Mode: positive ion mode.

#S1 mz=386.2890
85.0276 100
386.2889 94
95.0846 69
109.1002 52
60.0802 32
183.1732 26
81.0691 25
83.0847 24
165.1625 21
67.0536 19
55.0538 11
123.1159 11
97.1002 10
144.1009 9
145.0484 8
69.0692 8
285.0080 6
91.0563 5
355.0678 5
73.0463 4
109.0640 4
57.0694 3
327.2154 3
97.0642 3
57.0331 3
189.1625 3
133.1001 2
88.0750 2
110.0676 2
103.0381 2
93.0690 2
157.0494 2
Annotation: CAR 14:1;O, C21H39NO5, [M+H]+; acylcarnitine by its class-specific fragments. Retention 744 s.
Annotated peaks: 55.0538 = C4H7+ | 60.0802 = C3H10N+ | 67.0536 = C5H7+ | 69.0692 = C5H9+ | 81.0691 = C6H9+ | 83.0847 = C6H11+ | 85.0276 = C4H5O2+ | 95.0846 = C7H11+ | 97.1002 = C7H13+ | 109.1002 = C8H13+ | 123.1159 = C9H15+ | 144.1009 = C7H14NO2+ | 145.0484 = C6H9O4+ | 165.1625 = C12H21+ | 183.1732 = C12H23O+ | 386.2889 = C21H40NO5+ precursor

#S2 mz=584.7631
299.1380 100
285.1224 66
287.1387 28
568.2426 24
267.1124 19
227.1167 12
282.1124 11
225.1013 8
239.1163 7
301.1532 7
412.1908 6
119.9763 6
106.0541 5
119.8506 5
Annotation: Not annotated. Retention 741 s.

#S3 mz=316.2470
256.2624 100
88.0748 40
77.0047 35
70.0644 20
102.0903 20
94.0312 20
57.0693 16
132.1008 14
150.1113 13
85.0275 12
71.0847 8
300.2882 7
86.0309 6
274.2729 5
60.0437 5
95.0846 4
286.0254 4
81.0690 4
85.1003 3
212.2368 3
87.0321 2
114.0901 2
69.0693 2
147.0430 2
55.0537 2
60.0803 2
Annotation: The ion is C17H34NO4+. Confidence 0.93. Retention 742 s.
Annotated peaks: 57.0693 = C4H9+ | 71.0847 = C5H11+ | 85.0275 = C4H5O2+ | 95.0846 = C7H11+ | 150.1113 = C6H16NO3+

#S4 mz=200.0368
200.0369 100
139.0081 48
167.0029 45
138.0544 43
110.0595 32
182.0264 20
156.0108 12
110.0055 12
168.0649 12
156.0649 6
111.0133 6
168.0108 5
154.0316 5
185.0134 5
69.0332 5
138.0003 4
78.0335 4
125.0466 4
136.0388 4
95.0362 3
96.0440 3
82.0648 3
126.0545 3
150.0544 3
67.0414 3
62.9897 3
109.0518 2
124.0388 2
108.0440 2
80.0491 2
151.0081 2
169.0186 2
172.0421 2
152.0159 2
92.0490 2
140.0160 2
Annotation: The ion is C8H10NO3S+. Confidence 0.99. Retention 734 s.
Annotated peaks: 62.9897 = CH3OS+ | 69.0332 = C4H5O+ | 78.0335 = C5H4N+ | 80.0491 = C5H6N+ | 82.0648 = C5H8N+ | 96.0440 = C5H6NO+ | 108.0440 = C6H6NO+ | 110.0055 = C5H4NS+ | 110.0595 = C6H8NO+ | 111.0133 = C5H5NS+• | 124.0388 = C6H6NO2+ | 126.0545 = C6H8NO2+ | 136.0388 = C7H6NO2+ | 138.0003 = C6H4NOS+ | 138.0544 = C7H8NO2+ | 139.0081 = C6H5NOS+• | 150.0544 = C8H8NO2+ | 154.0316 = C7H8NOS+ | 156.0108 = C6H6NO2S+ | 156.0649 = C7H10NO3+ | 167.0029 = C7H5NO2S+• | 168.0108 = C7H6NO2S+ | 168.0649 = C8H10NO3+ | 182.0264 = C8H8NO2S+ | 200.0369 = C8H10NO3S+ precursor

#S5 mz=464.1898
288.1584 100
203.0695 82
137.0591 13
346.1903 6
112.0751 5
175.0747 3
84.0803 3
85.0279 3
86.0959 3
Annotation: The ion is C23H30NO9+. Class: Organooxygen compounds. Confidence 1.00. Retention 740 s.
Annotated peaks: 112.0751 = C6H10NO+ | 137.0591 = C8H9O2+ | 203.0695 = C12H11O3+ | 288.1584 = C17H22NO3+

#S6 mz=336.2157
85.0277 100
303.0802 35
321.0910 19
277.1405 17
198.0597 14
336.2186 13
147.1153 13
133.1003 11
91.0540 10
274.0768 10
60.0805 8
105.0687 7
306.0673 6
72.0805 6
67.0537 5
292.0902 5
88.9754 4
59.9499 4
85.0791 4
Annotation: The ion is C19H30NO4+. Confidence 0.92. Retention 738 s.
Annotated peaks: 60.0805 = C3H10N+ | 67.0537 = C5H7+ | 72.0805 = C4H10N+ | 85.0277 = C4H5O2+ | 91.0540 = C7H7+ | 105.0687 = C8H9+ | 133.1003 = C10H13+ | 147.1153 = C11H15+ | 336.2186 = C19H30NO4+ precursor

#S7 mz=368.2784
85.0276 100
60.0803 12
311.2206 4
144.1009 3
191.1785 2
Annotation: The ion is C21H38NO4+. Confidence 0.99. Retention 744 s.
Annotated peaks: 60.0803 = C3H10N+ | 85.0276 = C4H5O2+ | 311.2206 = C18H31O4+

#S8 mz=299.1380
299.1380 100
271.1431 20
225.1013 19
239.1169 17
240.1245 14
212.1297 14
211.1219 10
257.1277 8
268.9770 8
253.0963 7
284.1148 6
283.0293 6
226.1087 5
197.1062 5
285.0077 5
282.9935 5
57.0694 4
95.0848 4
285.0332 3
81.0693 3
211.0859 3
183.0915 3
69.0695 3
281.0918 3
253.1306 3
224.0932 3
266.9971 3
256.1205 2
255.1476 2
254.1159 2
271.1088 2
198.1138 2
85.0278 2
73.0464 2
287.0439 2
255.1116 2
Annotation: The ion is C17H19N2O3+. May be an in-source fragment. Confidence 0.99. Retention 735 s.
Annotated peaks: 57.0694 = C4H9+ | 69.0695 = C5H9+ | 81.0693 = C6H9+ | 85.0278 = C4H5O2+ | 95.0848 = C7H11+ | 197.1062 = C13H13N2+ | 198.1138 = C13H14N2+• | 211.0859 = C13H11N2O+ | 211.1219 = C14H15N2+ | 212.1297 = C14H16N2+• | 224.0932 = C14H12N2O+• | 225.1013 = C14H13N2O+ | 226.1087 = C14H14N2O+• | 239.1169 = C15H15N2O+ | 240.1245 = C15H16N2O+• | 253.0963 = C15H13N2O2+ | 254.1159 = C16H16NO2+ | 255.1116 = C15H15N2O2+ | 255.1476 = C16H19N2O+ | 257.1277 = C15H17N2O2+ | 271.1431 = C16H19N2O2+ | 299.1380 = C17H19N2O3+ precursor

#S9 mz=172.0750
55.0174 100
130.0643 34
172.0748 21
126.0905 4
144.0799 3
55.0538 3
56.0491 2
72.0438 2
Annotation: The ion is C11H10NO+. Confidence 1.00. Retention 734 s.
Annotated peaks: 55.0174 = C3H3O+ | 130.0643 = C9H8N+ | 172.0748 = C11H10NO+ precursor

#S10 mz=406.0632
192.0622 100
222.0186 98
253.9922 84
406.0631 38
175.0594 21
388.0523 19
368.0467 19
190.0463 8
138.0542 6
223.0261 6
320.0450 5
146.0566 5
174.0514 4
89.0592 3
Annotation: Pantoprazole, C16H15F2N3O4S, [M+Na]+, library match (level 2). SMILES COc1ccnc(CS(=O)c2nc3ccc(OC(F)F)cc3[nH]2)c1OC. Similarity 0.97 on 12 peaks. Retention 734 s.
Annotated peaks: 146.0566 = C7H9NNaO+ | 174.0514 = C8H9NNaO2+ | 368.0467 = C13H13F2N3NaO4S+ | 388.0523 = C16H13F2N3NaO3S+ | 406.0631 = C16H15F2N3NaO4S+ precursor

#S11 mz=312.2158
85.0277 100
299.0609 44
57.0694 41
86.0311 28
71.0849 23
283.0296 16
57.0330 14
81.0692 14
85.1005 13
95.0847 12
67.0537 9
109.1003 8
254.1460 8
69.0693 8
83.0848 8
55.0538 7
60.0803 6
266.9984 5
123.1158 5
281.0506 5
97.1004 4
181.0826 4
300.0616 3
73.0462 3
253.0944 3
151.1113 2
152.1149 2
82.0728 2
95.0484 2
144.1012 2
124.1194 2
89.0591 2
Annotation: CAR 10:2, C17H29NO4, [M+H]+; acylcarnitine by its class-specific fragments. Retention 737 s.
Annotated peaks: 55.0538 = C4H7+ | 57.0330 = C3H5O+ | 57.0694 = C4H9+ | 60.0803 = C3H10N+ | 67.0537 = C5H7+ | 69.0693 = C5H9+ | 71.0849 = C5H11+ | 81.0692 = C6H9+ | 83.0848 = C6H11+ | 85.0277 = C4H5O2+ | 85.1005 = C6H13+ | 95.0847 = C7H11+ | 97.1004 = C7H13+ | 109.1003 = C8H13+ | 123.1158 = C9H15+

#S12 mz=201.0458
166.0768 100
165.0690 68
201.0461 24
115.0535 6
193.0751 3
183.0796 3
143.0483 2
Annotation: The ion is C13H10Cl+. Confidence 1.00. Retention 742 s.
Annotated peaks: 115.0535 = C9H7+ | 165.0690 = C13H9+ | 166.0768 = C13H10+• | 201.0461 = C13H10Cl+ precursor

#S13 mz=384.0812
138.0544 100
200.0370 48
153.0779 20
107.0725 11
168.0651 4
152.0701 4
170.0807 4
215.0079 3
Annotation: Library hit: Pantoprazole; C16H15F2N3O4S; [M+H]+; COc1ccnc(CS(=O)c2nc3ccc(OC(F)F)cc3[nH]2)c1OC. (Organoheterocyclic compounds > Benzimidazoles). Retention 734 s.

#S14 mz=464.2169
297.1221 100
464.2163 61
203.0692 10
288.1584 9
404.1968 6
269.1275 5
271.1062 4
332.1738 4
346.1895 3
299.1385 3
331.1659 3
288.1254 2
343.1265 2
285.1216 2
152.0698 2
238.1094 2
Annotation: Ion C26H30N3O5+, likely [M+H]+ of C26H29N3O5; structure open. Class: Tetrapyrroles and derivatives. Confidence 0.95. Retention 736 s.
Annotated peaks: 203.0692 = C12H11O3+ | 269.1275 = C16H17N2O2+ | 271.1062 = C15H15N2O3+ | 288.1584 = C17H22NO3+ | 297.1221 = C17H17N2O3+ | 464.2163 = C26H30N3O5+ precursor

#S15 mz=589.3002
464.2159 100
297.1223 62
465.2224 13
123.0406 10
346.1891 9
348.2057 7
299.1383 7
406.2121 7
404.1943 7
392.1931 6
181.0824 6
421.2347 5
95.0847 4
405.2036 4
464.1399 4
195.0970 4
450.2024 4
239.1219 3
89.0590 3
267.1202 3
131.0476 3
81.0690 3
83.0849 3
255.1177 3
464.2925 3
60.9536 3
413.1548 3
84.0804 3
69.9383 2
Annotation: Ion C33H41N4O6+, likely [M+H]+ of C33H40N4O6; structure open. Class: Tetrapyrroles and derivatives. Confidence 0.93. Retention 742 s.
Annotated peaks: 95.0847 = C7H11+ | 297.1223 = C17H17N2O3+ | 346.1891 = C22H24N3O+ | 348.2057 = C22H26N3O+ | 392.1931 = C23H26N3O3+ | 404.1943 = C24H26N3O3+ | 405.2036 = C26H29O4+
Possible structures for C33H40N4O6 [M+H]+ (probability): CCC1=C(C)C(C=c2[nH]c(=Cc3[nH]c(CC4NC(=O)C(C)=C4CC)c(C)c3CCC(=O)O)c(CCC(=O)O)c2C)=NC1=O 30% | not listed 70%

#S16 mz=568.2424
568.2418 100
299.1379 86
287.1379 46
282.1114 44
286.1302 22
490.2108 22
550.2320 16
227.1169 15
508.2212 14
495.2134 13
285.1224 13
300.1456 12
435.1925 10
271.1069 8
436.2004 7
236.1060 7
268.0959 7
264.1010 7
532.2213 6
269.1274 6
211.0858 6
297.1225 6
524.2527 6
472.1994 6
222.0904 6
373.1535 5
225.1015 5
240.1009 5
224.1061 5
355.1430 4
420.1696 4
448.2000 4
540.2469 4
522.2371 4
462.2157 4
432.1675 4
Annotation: Ion C33H34N3O6+, likely [M+H]+ of C33H33N3O6; structure open. Confidence 0.90. Retention 740 s.
Annotated peaks: 211.0858 = C13H11N2O+ | 222.0904 = C15H12NO+ | 224.1061 = C15H14NO+ | 225.1015 = C14H13N2O+ | 227.1169 = C14H15N2O+ | 236.1060 = C16H14NO+ | 240.1009 = C15H14NO2+ | 264.1010 = C17H14NO2+ | 268.0959 = C16H14NO3+ | 269.1274 = C16H17N2O2+ | 282.1114 = C17H16NO3+ | 285.1224 = C16H17N2O3+ | 286.1302 = C16H18N2O3+• | 287.1379 = C16H19N2O3+ | 299.1379 = C17H19N2O3+ | 300.1456 = C17H20N2O3+• | 432.1675 = C28H22N3O2+ | 435.1925 = C30H27O3+ | 448.2000 = C29H26N3O2+ | 472.1994 = C31H26N3O2+ | 495.2134 = C32H31O5+ | 532.2213 = C33H30N3O4+ | 540.2469 = C32H34N3O5+ | 568.2418 = C33H34N3O6+ precursor

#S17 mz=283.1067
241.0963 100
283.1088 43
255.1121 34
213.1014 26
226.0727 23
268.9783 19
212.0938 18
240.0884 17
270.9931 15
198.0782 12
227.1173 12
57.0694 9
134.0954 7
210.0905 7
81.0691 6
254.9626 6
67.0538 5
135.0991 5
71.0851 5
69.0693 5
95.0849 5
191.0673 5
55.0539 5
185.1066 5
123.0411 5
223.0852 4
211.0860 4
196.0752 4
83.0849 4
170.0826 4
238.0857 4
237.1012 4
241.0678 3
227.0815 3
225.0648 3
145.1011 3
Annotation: The ion is C16H15N2O3+. Confidence 0.99. Retention 730 s.
Annotated peaks: 55.0539 = C4H7+ | 57.0694 = C4H9+ | 67.0538 = C5H7+ | 69.0693 = C5H9+ | 81.0691 = C6H9+ | 185.1066 = C12H13N2+ | 198.0782 = C12H10N2O+• | 210.0905 = C14H12NO+ | 211.0860 = C13H11N2O+ | 212.0938 = C13H12N2O+• | 213.1014 = C13H13N2O+ | 223.0852 = C14H11N2O+ | 226.0727 = C13H10N2O2+• | 227.1173 = C14H15N2O+ | 240.0884 = C14H12N2O2+• | 241.0963 = C14H13N2O2+ | 255.1121 = C15H15N2O2+ | 283.1088 = C16H15N2O3+ precursor

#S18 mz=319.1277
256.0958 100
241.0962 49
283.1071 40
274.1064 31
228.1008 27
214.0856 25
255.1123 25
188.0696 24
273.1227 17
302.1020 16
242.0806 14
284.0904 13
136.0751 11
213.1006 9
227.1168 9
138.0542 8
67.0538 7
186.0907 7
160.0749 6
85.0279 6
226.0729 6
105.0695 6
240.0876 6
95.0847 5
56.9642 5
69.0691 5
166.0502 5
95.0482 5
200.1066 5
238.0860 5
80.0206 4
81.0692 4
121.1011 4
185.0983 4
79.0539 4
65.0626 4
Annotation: The ion is C16H19N2O5+. Confidence 0.99. Retention 730 s.
Annotated peaks: 67.0538 = C5H7+ | 69.0691 = C5H9+ | 79.0539 = C6H7+ | 81.0692 = C6H9+ | 85.0279 = C4H5O2+ | 95.0482 = C6H7O+ | 95.0847 = C7H11+ | 105.0695 = C8H9+ | 121.1011 = C9H13+ | 136.0751 = C8H10NO+ | 138.0542 = C7H8NO2+ | 160.0749 = C10H10NO+ | 186.0907 = C12H12NO+ | 188.0696 = C11H10NO2+ | 200.1066 = C13H14NO+ | 213.1006 = C13H13N2O+ | 214.0856 = C13H12NO2+ | 227.1168 = C14H15N2O+ | 228.1008 = C14H14NO2+ | 241.0962 = C14H13N2O2+ | 256.0958 = C15H14NO3+ | 274.1064 = C15H16NO4+ | 284.0904 = C16H14NO4+
Possible structures for C16H18N2O5 [M+H]+ (probability): C=CC1=C(C)C(=O)NC1(O)C=C1NC(=O)C(CCC(=O)O)=C1C 25% | C=CC1=C(C)C(O)(C=C2NC(=O)C(CCC(=O)O)=C2C)NC1=O 13% | not listed 62%

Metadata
Organism or sample type: Homo sapiens
Instrument: Orbitrap Fusion Lumos
Material: plasma (NIST RM 8231 suite)
Method: C18 HSS T3, positive mode
Extract: cold ethanol protein precipitation
Group: suite 1 material C
Data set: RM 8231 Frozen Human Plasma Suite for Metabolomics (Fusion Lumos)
